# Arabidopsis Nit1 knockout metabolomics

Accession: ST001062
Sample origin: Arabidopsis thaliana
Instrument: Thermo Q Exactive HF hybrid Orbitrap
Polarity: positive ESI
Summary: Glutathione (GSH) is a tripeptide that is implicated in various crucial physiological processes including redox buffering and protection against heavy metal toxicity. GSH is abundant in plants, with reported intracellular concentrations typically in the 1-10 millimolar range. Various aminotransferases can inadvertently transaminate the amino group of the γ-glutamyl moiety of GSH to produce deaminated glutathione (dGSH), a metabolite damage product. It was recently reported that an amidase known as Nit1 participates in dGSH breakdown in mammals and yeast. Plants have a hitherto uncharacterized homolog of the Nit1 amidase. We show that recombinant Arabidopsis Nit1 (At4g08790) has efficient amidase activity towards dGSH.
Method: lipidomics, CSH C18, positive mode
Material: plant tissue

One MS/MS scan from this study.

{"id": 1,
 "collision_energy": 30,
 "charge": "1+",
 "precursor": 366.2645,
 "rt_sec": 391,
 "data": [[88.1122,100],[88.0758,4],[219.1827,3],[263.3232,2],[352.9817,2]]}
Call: Tentative composition C21H36NO4+. Confidence 0.64.
Assigned peaks: 88.0758 C4H10NO+ | 88.1122 C5H14N+
